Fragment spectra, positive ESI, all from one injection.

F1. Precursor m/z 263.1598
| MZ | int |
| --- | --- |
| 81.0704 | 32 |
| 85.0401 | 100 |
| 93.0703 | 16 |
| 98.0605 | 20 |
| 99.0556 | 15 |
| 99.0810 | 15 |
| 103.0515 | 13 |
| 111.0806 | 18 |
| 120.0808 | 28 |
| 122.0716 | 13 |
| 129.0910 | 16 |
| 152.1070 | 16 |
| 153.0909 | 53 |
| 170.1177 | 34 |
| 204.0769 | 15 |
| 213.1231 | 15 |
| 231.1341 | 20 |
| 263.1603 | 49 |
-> Formula only (level 4): ion C11H23N2O5+; adduct uncertain. Eluted at 0.6 min.
Annotated peaks: 263.1603 C11H23N2O5+ precursor; 231.1341 C10H19N2O4+ loss of CH4O; 213.1231 C10H17N2O3+ loss of CH6O2; 170.1177 C9H16NO2+ loss of C2H7NO3; 153.0909 C9H13O2+; 152.1070 C9H14NO+; 129.0910 C7H13O2+; 120.0808 C8H10N+; 111.0806 C7H11O+; 99.0810 C6H11O+; 99.0556 C4H7N2O+; 98.0605 C5H8NO+; 93.0703 C7H9+; 85.0401 C3H5N2O+; 81.0704 C6H9+

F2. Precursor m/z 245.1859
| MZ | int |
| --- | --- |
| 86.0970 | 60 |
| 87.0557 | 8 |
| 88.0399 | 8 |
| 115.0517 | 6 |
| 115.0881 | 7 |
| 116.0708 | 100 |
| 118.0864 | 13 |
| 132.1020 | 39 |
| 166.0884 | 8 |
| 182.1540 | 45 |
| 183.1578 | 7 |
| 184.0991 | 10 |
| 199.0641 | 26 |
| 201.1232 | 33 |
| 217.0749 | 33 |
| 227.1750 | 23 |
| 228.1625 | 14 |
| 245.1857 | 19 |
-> Ion C12H25N2O3+, likely [M+H]+ of C12H24N2O3; structure open. Class: Carboxylic acids and derivatives. Estimated probability 0.79. Eluted at 0.8 min.
Annotated peaks: 245.1857 C12H25N2O3+ precursor; 227.1750 C12H23N2O2+ loss of H2O; 201.1232 C9H17N2O3+ loss of C3H8; 182.1540 C11H20NO+ loss of CH5NO2; 132.1020 C6H14NO2+; 118.0864 C5H12NO2+; 116.0708 C5H10NO2+; 88.0399 C3H6NO2+; 87.0557 C3H7N2O+; 86.0970 C5H12N+

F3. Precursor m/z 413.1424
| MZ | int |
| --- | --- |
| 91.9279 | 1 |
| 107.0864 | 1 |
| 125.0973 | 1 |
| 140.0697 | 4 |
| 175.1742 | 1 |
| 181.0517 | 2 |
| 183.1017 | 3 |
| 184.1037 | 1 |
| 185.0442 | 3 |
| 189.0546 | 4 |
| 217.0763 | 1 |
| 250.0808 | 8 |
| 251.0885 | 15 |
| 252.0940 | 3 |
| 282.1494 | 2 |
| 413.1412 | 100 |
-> Ion C17H26NaO10+, likely [M+Na]+ of C17H26O10; structure open. Estimated probability 0.97. Eluted at 0.9 min.
Annotated peaks: 413.1412 C17H26NaO10+ precursor; 251.0885 C11H16NaO5+; 250.0808 C11H15NaO5+•; 189.0546 C11H9O3+; 185.0442 C8H9O5+; 183.1017 C10H15O3+; 107.0864 C8H11+
Ranked candidates for C17H26O10 [M+Na]+: COc1cc(CC(O)CO)cc(OC)c1OC1OC(CO)C(O)C(O)C1O, p=0.48; other, p=0.52

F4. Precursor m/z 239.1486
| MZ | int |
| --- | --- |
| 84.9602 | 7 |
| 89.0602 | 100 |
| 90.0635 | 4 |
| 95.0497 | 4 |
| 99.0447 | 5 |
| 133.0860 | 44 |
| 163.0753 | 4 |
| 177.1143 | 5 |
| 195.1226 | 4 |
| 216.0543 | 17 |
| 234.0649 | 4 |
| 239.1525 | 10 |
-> The ion is C10H23O6+. Class: Organooxygen compounds. Possibly formed in the source. Estimated probability 0.98. Eluted at 1.1 min.
Annotated peaks: 195.1226 C8H19O5+ loss of C2H4O; 133.0860 C6H13O3+; 99.0447 C5H7O2+; 95.0497 C6H7O+; 89.0602 C4H9O2+

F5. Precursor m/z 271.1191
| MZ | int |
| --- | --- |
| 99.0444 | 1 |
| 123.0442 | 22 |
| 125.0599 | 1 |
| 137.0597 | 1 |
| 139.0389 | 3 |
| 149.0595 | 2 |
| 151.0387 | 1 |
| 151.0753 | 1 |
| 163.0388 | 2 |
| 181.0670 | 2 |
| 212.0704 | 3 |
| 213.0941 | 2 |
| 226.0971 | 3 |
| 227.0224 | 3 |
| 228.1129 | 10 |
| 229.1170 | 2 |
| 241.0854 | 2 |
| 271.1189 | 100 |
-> Level 4: C14H14N4O2 | [M+H]+. Eluted at 1.7 min.
Annotated peaks: 271.1189 C14H15N4O2+ precursor; 241.0854 C13H11N3O2+•; 228.1129 C13H14N3O+ loss of HNCO; 226.0971 C13H12N3O+ loss of CH3NO; 212.0704 C13H10NO2+ loss of CH5N3; 151.0753 C9H11O2+; 149.0595 C9H9O2+; 137.0597 C8H9O2+; 125.0599 C7H9O2+; 123.0442 C7H7O2+; 99.0444 C5H7O2+

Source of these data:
Source: Homo sapiens
Acquired on: Q Exactive
Preparation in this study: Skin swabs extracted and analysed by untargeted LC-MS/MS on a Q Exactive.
Material: skin swab
Project: MS Person Group 2
Tags: Human skin, metabolomics, meta-metabolimcs
